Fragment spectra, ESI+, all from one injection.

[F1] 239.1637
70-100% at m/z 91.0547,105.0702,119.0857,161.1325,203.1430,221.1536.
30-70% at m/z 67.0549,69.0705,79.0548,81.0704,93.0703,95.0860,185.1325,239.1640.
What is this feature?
Composition C14H23O3+; not identified further. Estimated probability 1.00. Elutes at 10.3 min.
Peak assignments: 239.1640 precursor; 221.1536 C14H21O2+ (H2O lost); 203.1430 C14H19O+ (2 H2O lost); 185.1325 C14H17+ (3 H2O lost); 161.1325 C12H17+ (C2H6O3 lost); 119.0857 C9H11+ (C5H12O3 lost); 105.0702 C8H9+ (C6H14O3 lost); 95.0860 C7H11+ (C7H12O3 lost); 93.0703 C7H9+ (C7H14O3 lost); 91.0547 C7H7+ (C7H16O3 lost); 81.0704 C6H9+ (C8H14O3 lost); 79.0548 C6H7+ (C8H16O3 lost); 69.0705 C5H9+ (C9H14O3 lost); 67.0549 C5H7+ (C9H16O3 lost)

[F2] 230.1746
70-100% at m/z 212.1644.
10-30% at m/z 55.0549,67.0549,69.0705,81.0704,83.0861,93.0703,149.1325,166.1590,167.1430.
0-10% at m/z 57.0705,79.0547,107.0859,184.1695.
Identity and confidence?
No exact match. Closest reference: Dodecanedioic acid, O=C(O)CCCCCCCCCCC(=O)O ([M+H]+ 231.1591), shifted by -0.9840 (+HN -O). Likely C12H23NO3, observed as [M+H]+. Treat the relationship as a lead only. Elutes at 10.4 min.
Peak assignments: 212.1644 C12H22NO2+ (H2O lost); 184.1695 C11H22NO+ (CH2O2 lost); 167.1430 C11H19O+ (CH5NO2 lost); 166.1590 C11H20N+ (CH2O2 + H2O lost); 149.1325 C11H17+ (CH7NO3 lost); 107.0859 C8H11+ (C4H13NO3 lost); 93.0703 C7H9+ (C5H15NO3 lost); 83.0861 C6H11+ (C6H13NO3 lost); 81.0704 C6H9+ (C6H15NO3 lost); 79.0547 C6H7+ (C6H17NO3 lost); 69.0705 C5H9+ (C7H15NO3 lost); 67.0549 C5H7+ (C7H17NO3 lost); 57.0705 C4H9+ (C8H15NO3 lost); 55.0549 C4H7+ (C8H17NO3 lost)

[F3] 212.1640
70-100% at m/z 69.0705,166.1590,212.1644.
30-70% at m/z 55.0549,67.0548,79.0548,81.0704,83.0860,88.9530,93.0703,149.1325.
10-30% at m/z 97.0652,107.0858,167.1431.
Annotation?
Level 3: related to the [M+H-H2O]+ ion of Dodecanedioic acid, O=C(O)CCCCCCCCCCC(=O)O, with +HN -O (-0.9840 Da). That gives C12H22NO2+. Treat the relationship as a lead only. Possibly an in-source product of F2. Elutes at 10.5 min.
Peak assignments: 212.1644 precursor; 167.1431 C11H19O+ (CH3NO lost); 166.1590 C11H20N+ (CH2O2 lost); 149.1325 C11H17+ (CH5NO2 lost); 107.0858 C8H11+ (C4H11NO2 lost); 97.0652 C6H9O+ (C6H13NO lost); 93.0703 C7H9+ (C5H13NO2 lost); 83.0860 C6H11+ (C6H11NO2 lost); 81.0704 C6H9+ (C6H13NO2 lost); 79.0548 C6H7+ (C6H15NO2 lost); 69.0705 C5H9+ (C7H13NO2 lost); 67.0548 C5H7+ (C7H15NO2 lost); 55.0549 C4H7+ (C8H15NO2 lost)

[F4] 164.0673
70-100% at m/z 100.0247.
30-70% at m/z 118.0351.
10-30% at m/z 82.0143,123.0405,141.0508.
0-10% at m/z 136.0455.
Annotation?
Unknown. Elutes at 10.7 min.

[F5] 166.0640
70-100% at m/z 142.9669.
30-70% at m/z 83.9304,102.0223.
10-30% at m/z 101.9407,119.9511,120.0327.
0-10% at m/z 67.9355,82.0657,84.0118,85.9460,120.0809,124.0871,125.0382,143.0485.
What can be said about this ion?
Unknown. Elutes at 11.1 min.

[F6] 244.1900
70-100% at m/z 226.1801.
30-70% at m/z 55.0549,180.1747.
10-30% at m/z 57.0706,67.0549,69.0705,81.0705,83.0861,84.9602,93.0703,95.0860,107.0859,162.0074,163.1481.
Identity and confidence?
Ion C13H26NO3+, likely [M+H]+ of C13H25NO3; structure open. Likely class: Fatty Acyls. Estimated probability 0.95. Elutes at 11.2 min.
Candidates for C13H25NO3 [M+H]+, with the chance of each: 13-amino-13-oxotridecanoic acid, NC(=O)CCCCCCCCCCCC(=O)O (in silico) 0.21; not listed 0.79
Peak assignments: 226.1801 C13H24NO2+ (H2O lost); 180.1747 C12H22N+ (CH2O2 + H2O lost); 163.1481 C12H19+ (CH7NO3 lost); 107.0859 C8H11+ (C5H15NO3 lost); 95.0860 C7H11+ (C6H15NO3 lost); 93.0703 C7H9+ (C6H17NO3 lost); 83.0861 C6H11+ (C7H15NO3 lost); 81.0705 C6H9+ (C7H17NO3 lost); 69.0705 C5H9+ (C8H17NO3 lost); 67.0549 C5H7+ (C8H19NO3 lost); 57.0706 C4H9+ (C9H17NO3 lost); 55.0549 C4H7+ (C9H19NO3 lost)

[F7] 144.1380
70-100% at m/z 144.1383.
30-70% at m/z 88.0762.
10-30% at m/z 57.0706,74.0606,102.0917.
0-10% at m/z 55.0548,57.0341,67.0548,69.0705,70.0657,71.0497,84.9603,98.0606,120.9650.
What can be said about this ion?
Ion C8H18NO+, likely [M+H]+ of C8H17NO; structure open. Estimated probability 0.94. Elutes at 11.3 min.
Candidates for C8H17NO [M+H]+, with the chance of each: Octanamide, CCCCCCCC(N)=O 0.29; not listed 0.71
Peak assignments: 144.1383 precursor; 102.0917 C5H12NO+ (C3H6 lost); 88.0762 C4H10NO+ (C4H8 lost); 74.0606 C3H8NO+ (C5H10 lost); 71.0497 C4H7O+ (C4H11N lost); 70.0657 C4H8N+ (C4H10O lost); 69.0705 C5H9+ (C3H9NO lost); 67.0548 C5H7+ (C3H11NO lost); 57.0706 C4H9+ (C4H9NO lost); 57.0341 C3H5O+ (C5H13N lost); 55.0548 C4H7+ (C4H11NO lost)

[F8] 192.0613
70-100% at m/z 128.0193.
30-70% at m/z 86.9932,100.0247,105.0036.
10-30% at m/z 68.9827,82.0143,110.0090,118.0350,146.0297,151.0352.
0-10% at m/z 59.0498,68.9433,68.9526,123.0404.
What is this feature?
Not annotated. Elutes at 11.6 min.

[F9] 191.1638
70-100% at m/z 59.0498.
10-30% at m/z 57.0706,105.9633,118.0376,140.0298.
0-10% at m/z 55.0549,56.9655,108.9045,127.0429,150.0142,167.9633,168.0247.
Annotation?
Ion C10H23O3+, likely [M+H]+ of C10H22O3; structure open. Likely class: Organooxygen compounds. Estimated probability 0.93. Elutes at 11.6 min.
Peak assignments: 59.0498 C3H7O+ (C7H16O2 lost); 57.0706 C4H9+ (C6H14O3 lost); 55.0549 C4H7+ (C6H16O3 lost)

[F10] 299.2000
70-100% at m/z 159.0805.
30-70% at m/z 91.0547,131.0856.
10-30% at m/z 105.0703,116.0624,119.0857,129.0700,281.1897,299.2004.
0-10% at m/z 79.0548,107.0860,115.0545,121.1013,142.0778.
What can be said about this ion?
Composition C20H27O2+; not identified further. Estimated probability 1.00. Elutes at 11.9 min.
Peak assignments: 299.2004 precursor; 281.1897 C20H25O+ (H2O lost); 159.0805 C11H11O+ (C9H16O lost); 131.0856 C10H11+ (C10H16O2 lost); 129.0700 C10H9+ (C10H18O2 lost); 121.1013 C9H13+ (C11H14O2 lost); 119.0857 C9H11+ (C11H16O2 lost); 116.0624 C9H8+•; 115.0545 C9H7+ (C11H20O2 lost); 107.0860 C8H11+ (C12H16O2 lost); 105.0703 C8H9+ (C12H18O2 lost); 91.0547 C7H7+; 79.0548 C6H7+

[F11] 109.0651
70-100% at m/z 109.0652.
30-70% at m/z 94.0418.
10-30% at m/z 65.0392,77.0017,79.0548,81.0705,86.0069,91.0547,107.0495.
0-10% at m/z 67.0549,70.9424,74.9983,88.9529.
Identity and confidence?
Ion C7H9O+, likely [M+H]+ of C7H8O; structure open. Estimated probability 0.97. Elutes at 11.9 min.
Candidates for C7H8O [M+H]+, with the chance of each: O-Cresol, Cc1ccccc1O 0.22; p-cresol, Cc1ccc(O)cc1 0.06; Cc1cccc(O)c1 0.04; not listed 0.68
Peak assignments: 109.0652 precursor; 94.0418 C6H6O+•; 91.0547 C7H7+ (H2O lost); 81.0705 C6H9+ (CO lost); 79.0548 C6H7+ (CH2O lost); 65.0392 C5H5+ (C2H4O lost)

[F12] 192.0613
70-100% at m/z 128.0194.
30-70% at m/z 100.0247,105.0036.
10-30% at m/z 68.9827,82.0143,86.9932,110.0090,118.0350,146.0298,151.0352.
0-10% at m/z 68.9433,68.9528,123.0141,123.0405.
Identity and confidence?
No annotation. Elutes at 12.2 min.

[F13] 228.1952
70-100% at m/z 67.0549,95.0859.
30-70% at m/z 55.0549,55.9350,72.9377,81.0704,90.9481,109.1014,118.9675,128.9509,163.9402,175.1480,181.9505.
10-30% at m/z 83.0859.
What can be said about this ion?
Composition C13H26NO2+; not identified further. Estimated probability 0.96. Elutes at 12.3 min.
Peak assignments: 175.1480 C13H19+ (2 H2O + NH3 lost); 109.1014 C8H13+ (C5H13NO2 lost); 95.0859 C7H11+ (C6H15NO2 lost); 83.0859 C6H11+ (C7H15NO2 lost); 81.0704 C6H9+ (C7H17NO2 lost); 67.0549 C5H7+ (C8H19NO2 lost); 55.0549 C4H7+ (C9H19NO2 lost)

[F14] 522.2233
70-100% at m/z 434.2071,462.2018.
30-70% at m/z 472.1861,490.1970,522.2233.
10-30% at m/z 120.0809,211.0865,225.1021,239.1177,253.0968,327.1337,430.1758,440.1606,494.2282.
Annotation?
Ion C28H32N3O7+, likely [M+H]+ of C28H31N3O7; structure open. Estimated probability 0.90. Elutes at 12.3 min.
Peak assignments: 522.2233 precursor; 494.2282 C27H32N3O6+ (CO lost); 490.1970 C27H28N3O6+ (CH4O lost); 472.1861 C27H26N3O5+ (CH6O2 lost); 462.2018 C26H28N3O5+ (C2H4O2 lost); 440.1606 C26H22N3O4+ (C2H10O3 lost); 434.2071 C25H28N3O4+ (C3H4O3 lost); 430.1758 C25H24N3O4+ (C3H8O3 lost); 327.1337 C18H19N2O4+ (C10H13NO3 lost); 253.0968 C15H13N2O2+; 239.1177 C15H15N2O+; 225.1021 C14H13N2O+; 211.0865 C13H11N2O+; 120.0809 C8H10N+

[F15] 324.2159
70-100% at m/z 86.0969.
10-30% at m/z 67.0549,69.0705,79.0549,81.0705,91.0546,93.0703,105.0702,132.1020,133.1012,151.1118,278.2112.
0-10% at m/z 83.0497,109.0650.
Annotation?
Formula C18H29NO4, ion [M+H]+. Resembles JA-L-Ile (CCC=CCC1C(=O)CCC1CC(=O)NC(C(=O)O)C(C)CC) but not peak for peak; possibly an isomer. Class: Organic acids and derivatives / Carboxylic acids and derivatives. Elutes at 12.4 min.
Peak assignments: 278.2112 C17H28NO2+ (CH2O2 lost); 151.1118 C10H15O+ (C8H15NO3 lost); 133.1012 C10H13+ (C8H17NO4 lost); 132.1020 C6H14NO2+ (C12H16O2 lost); 109.0650 C7H9O+; 105.0702 C8H9+; 93.0703 C7H9+; 91.0546 C7H7+; 86.0969 C5H12N+; 83.0497 C5H7O+; 81.0705 C6H9+; 79.0549 C6H7+; 69.0705 C5H9+; 67.0549 C5H7+

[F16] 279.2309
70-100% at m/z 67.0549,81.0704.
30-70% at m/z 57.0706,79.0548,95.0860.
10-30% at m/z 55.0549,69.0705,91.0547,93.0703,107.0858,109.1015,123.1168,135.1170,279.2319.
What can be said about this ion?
Composition C18H31O2+; not identified further. Likely class: Fatty Acyls. Estimated probability 1.00. Elutes at 12.7 min.
Peak assignments: 279.2319 precursor; 135.1170 C10H15+ (C8H16O2 lost); 123.1168 C9H15+ (C9H16O2 lost); 109.1015 C8H13+ (C10H18O2 lost); 107.0858 C8H11+ (C10H20O2 lost); 95.0860 C7H11+ (C11H20O2 lost); 93.0703 C7H9+ (C11H22O2 lost); 91.0547 C7H7+ (C11H24O2 lost); 81.0704 C6H9+ (C12H22O2 lost); 79.0548 C6H7+; 69.0705 C5H9+; 67.0549 C5H7+; 57.0706 C4H9+; 55.0549 C4H7+

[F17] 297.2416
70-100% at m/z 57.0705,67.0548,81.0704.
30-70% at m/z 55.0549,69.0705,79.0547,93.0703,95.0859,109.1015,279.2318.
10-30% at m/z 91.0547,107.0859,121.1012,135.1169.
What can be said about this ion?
Composition C18H33O3+; not identified further. Estimated probability 1.00. Elutes at 12.7 min.
Peak assignments: 279.2318 C18H31O2+ (H2O lost); 135.1169 C10H15+ (C8H18O3 lost); 121.1012 C9H13+ (C9H20O3 lost); 109.1015 C8H13+ (C10H20O3 lost); 107.0859 C8H11+ (C10H22O3 lost); 95.0859 C7H11+; 93.0703 C7H9+; 91.0547 C7H7+; 81.0704 C6H9+; 79.0547 C6H7+; 69.0705 C5H9+; 67.0548 C5H7+; 57.0705 C4H9+; 55.0549 C4H7+

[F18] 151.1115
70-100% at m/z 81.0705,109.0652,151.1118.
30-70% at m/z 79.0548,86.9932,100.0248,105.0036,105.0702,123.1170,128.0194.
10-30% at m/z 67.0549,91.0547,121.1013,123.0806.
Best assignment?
Composition C10H15O+; not identified further. Estimated probability 0.95. Elutes at 12.9 min.
Peak assignments: 151.1118 precursor; 123.1170 C9H15+ (CO lost); 123.0806 C8H11O+ (C2H4 lost); 121.1013 C9H13+ (CH2O lost); 109.0652 C7H9O+ (C3H6 lost); 105.0702 C8H9+ (C2H6O lost); 91.0547 C7H7+ (C3H8O lost); 81.0705 C6H9+ (C4H6O lost); 79.0548 C6H7+ (C4H8O lost); 67.0549 C5H7+ (C5H8O lost)

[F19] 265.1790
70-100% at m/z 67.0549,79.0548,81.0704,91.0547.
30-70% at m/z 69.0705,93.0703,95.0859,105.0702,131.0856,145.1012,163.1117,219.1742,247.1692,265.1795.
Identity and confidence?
Level 3: related to the [M+H-H2O]+ ion of Dihydroartemisinin, CC1CCC2C(C)C(O)OC3OC4(C)CCC1C32OO4, with +CH2 -O (-1.9793 Da). That gives C16H25O3+. Treat the relationship as a lead only. Elutes at 13.1 min.
Peak assignments: 265.1795 precursor; 247.1692 C16H23O2+ (H2O lost); 219.1742 C15H23O+ (CH2O2 lost); 163.1117 C11H15O+ (C5H10O2 lost); 145.1012 C11H13+ (C5H12O3 lost); 131.0856 C10H11+ (C6H14O3 lost); 105.0702 C8H9+ (C8H16O3 lost); 95.0859 C7H11+ (C9H14O3 lost); 93.0703 C7H9+ (C9H16O3 lost); 91.0547 C7H7+ (C9H18O3 lost); 81.0704 C6H9+ (C10H16O3 lost); 79.0548 C6H7+ (C10H18O3 lost); 69.0705 C5H9+ (C11H16O3 lost); 67.0549 C5H7+ (C11H18O3 lost)

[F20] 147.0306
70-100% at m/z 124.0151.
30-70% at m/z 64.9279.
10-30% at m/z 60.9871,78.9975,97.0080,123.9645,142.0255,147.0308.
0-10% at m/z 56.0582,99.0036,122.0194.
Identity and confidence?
Unassigned. Elutes at 13.2 min.

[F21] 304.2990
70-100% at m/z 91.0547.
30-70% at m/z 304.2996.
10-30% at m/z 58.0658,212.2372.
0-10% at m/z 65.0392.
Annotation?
Benzododecinium, CCCCCCCCCCCC[N+](C)(C)Cc1ccccc1 or a close isomer (C21H38N, [M]+). Likely class: Benzene and substituted derivatives. Estimated probability 0.96. Elutes at 13.4 min.
Candidates for C21H38N [M]+, with the chance of each: Benzododecinium, CCCCCCCCCCCC[N+](C)(C)Cc1ccccc1 0.48; not listed 0.52
Peak assignments: 304.2996 precursor; 212.2372 C14H30N+ (C7H8 lost); 91.0547 C7H7+; 58.0658 C3H8N+

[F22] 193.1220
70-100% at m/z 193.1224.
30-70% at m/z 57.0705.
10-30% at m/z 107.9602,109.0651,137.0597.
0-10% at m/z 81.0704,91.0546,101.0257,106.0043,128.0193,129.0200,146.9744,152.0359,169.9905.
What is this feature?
Composition C12H17O2+; not identified further. Estimated probability 1.00. Elutes at 13.5 min.
Candidates for C12H16O2 [M+H]+, with the chance of each: Isobutyl phenylacetate, CC(C)COC(=O)Cc1ccccc1 0.09; Cc1ccc(OC(=O)CC(C)C)cc1 0.05; not listed 0.86
Peak assignments: 193.1224 precursor; 137.0597 C8H9O2+ (C4H8 lost); 109.0651 C7H9O+ (C5H8O lost); 91.0546 C7H7+ (C5H10O2 lost); 81.0704 C6H9+ (C6H8O2 lost); 57.0705 C4H9+ (C8H8O2 lost)

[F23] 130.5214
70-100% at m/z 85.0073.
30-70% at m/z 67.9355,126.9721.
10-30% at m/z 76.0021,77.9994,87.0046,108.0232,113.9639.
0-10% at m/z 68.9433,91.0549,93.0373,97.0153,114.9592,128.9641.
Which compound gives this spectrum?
No confident match or formula. Elutes at 13.8 min.

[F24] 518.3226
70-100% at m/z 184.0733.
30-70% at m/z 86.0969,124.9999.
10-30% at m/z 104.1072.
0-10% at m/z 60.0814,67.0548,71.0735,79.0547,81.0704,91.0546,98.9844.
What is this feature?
Composition C24H50NNaO7P+; not identified further. Likely class: Glycerophospholipids. This ion alone may not settle the call. Estimated probability 0.97. Elutes at 13.9 min.
Peak assignments: 104.1072 C5H14NO+; 86.0969 C5H12N+; 60.0814 C3H10N+

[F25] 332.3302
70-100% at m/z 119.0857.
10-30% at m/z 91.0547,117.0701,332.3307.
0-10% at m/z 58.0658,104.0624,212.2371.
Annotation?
Ion formula probably C23H42N+. Estimated probability 0.79. Elutes at 14.1 min.
Peak assignments: 332.3307 precursor; 212.2371 C14H30N+ (C9H12 lost); 119.0857 C9H11+; 117.0701 C9H9+; 91.0547 C7H7+; 58.0658 C3H8N+

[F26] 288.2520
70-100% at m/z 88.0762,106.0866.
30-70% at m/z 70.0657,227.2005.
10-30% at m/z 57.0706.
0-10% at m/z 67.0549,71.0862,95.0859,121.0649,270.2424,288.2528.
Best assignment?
Neutral formula C16H33NO3 ([M+H]+); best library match Lauryl diethanolamide, SMILES CCCCCCCCCCCC(=O)N(CCO)CCO. The spectrum does not place double bonds or branches. Compound class: Fatty Acyls. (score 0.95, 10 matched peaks). Elutes at 14.3 min.
Peak assignments: 288.2528 precursor; 227.2005 C14H27O2+ (C2H7NO lost); 106.0866 C4H12NO2+ (C12H22O lost); 95.0859 C7H11+ (C9H23NO3 lost); 88.0762 C4H10NO+; 71.0862 C5H11+; 70.0657 C4H8N+; 67.0549 C5H7+; 57.0706 C4H9+

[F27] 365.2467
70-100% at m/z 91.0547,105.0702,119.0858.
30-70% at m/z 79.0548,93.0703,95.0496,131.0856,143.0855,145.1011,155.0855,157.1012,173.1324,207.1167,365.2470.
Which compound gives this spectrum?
Composition C25H33O2+; not identified further. Estimated probability 1.00. Elutes at 14.7 min.
Peak assignments: 365.2470 precursor; 207.1167 C16H15+ (C9H18O2 lost); 173.1324 C13H17+ (C12H16O2 lost); 157.1012 C12H13+; 155.0855 C12H11+; 145.1011 C11H13+; 143.0855 C11H11+; 131.0856 C10H11+; 119.0858 C9H11+; 105.0702 C8H9+; 95.0496 C6H7O+; 93.0703 C7H9+; 91.0547 C7H7+; 79.0548 C6H7+

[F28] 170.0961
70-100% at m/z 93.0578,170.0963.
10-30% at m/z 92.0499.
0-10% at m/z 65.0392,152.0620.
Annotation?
Neutral formula C12H11N ([M+H]+); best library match Diphenylamine, SMILES c1ccc(Nc2ccccc2)cc1. (Benzenoids > Benzene and substituted derivatives). Elutes at 14.7 min.
Peak assignments: 170.0963 precursor; 93.0578 C6H7N+•; 92.0499 C6H6N+ from *Nc1ccccc1; 65.0392 C5H5+ (C7H7N lost)

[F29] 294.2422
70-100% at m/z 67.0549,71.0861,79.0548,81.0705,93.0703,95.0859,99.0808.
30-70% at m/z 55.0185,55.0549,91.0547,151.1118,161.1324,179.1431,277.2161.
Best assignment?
Composition C18H32NO2+; not identified further. Estimated probability 0.90. Elutes at 14.8 min.
Peak assignments: 277.2161 C18H29O2+ (NH3 lost); 179.1431 C12H19O+ (C6H13NO lost); 161.1324 C12H17+ (C6H15NO2 lost); 151.1118 C10H15O+ (C8H17NO lost); 99.0808 C6H11O+ (C12H21NO lost); 95.0859 C7H11+ (C11H21NO2 lost); 93.0703 C7H9+; 91.0547 C7H7+; 81.0705 C6H9+; 79.0548 C6H7+; 71.0861 C5H11+; 67.0549 C5H7+; 55.0549 C4H7+; 55.0185 C3H3O+

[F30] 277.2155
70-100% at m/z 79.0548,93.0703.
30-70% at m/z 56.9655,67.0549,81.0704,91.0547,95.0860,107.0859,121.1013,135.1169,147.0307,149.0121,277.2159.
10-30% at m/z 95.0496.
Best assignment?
Composition C18H29O2+; not identified further. Likely class: Fatty Acyls. Estimated probability 1.00. Co-elutes with F29, which gives this ion as a fragment: possibly formed in the source. Elutes at 14.9 min.
Peak assignments: 277.2159 precursor; 135.1169 C10H15+ (C8H14O2 lost); 121.1013 C9H13+ (C9H16O2 lost); 107.0859 C8H11+ (C10H18O2 lost); 95.0860 C7H11+ (C11H18O2 lost); 95.0496 C6H7O+ (C12H22O lost); 93.0703 C7H9+ (C11H20O2 lost); 91.0547 C7H7+ (C11H22O2 lost); 81.0704 C6H9+ (C12H20O2 lost); 79.0548 C6H7+ (C12H22O2 lost); 67.0549 C5H7+

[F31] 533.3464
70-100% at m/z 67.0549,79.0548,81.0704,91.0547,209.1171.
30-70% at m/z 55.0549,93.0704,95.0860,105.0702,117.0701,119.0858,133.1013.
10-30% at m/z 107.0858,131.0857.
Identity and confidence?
Ion formula probably C31H49O7+. Estimated probability 0.81. Elutes at 15.1 min.
Peak assignments: 209.1171 C12H17O3+; 133.1013 C10H13+; 131.0857 C10H11+; 119.0858 C9H11+; 117.0701 C9H9+; 107.0858 C8H11+; 105.0702 C8H9+; 95.0860 C7H11+; 93.0704 C7H9+; 91.0547 C7H7+; 81.0704 C6H9+; 79.0548 C6H7+; 67.0549 C5H7+; 55.0549 C4H7+

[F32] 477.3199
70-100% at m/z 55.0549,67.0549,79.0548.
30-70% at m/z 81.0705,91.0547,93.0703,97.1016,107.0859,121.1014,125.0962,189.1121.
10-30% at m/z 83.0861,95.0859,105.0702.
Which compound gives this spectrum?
Composition C28H45O6+; not identified further. Estimated probability 0.99. Elutes at 15.1 min.
Peak assignments: 189.1121 C9H17O4+; 125.0962 C8H13O+; 121.1014 C9H13+; 107.0859 C8H11+; 105.0702 C8H9+; 97.1016 C7H13+; 95.0859 C7H11+; 93.0703 C7H9+; 91.0547 C7H7+; 83.0861 C6H11+; 81.0705 C6H9+; 79.0548 C6H7+; 67.0549 C5H7+; 55.0549 C4H7+

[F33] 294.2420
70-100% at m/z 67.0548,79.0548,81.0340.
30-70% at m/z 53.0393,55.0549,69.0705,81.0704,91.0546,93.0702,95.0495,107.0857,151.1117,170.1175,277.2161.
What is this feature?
Composition C18H32NO2+; not identified further. Estimated probability 1.00. Elutes at 15.2 min.
Peak assignments: 277.2161 C18H29O2+ (NH3 lost); 170.1175 C9H16NO2+ (C9H16 lost); 151.1117 C10H15O+ (C8H17NO lost); 107.0857 C8H11+ (C10H21NO2 lost); 95.0495 C6H7O+ (C12H25NO lost); 93.0702 C7H9+; 91.0546 C7H7+; 81.0704 C6H9+; 81.0340 C5H5O+; 79.0548 C6H7+; 69.0705 C5H9+; 67.0548 C5H7+; 55.0549 C4H7+; 53.0393 C4H5+

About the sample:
Species: Arabidopsis thaliana
Mass spectrometer: Q Exactive
Material: leaves
Setting: ambient light
Treatment: wounding
Extract: methanol-water (1:1)
Method: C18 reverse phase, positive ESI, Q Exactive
Time: 1 h after wounding
Genotype: sulfotransferase 2a mutant
Dataset: Athaliana WT mutant 0-6h positive mode
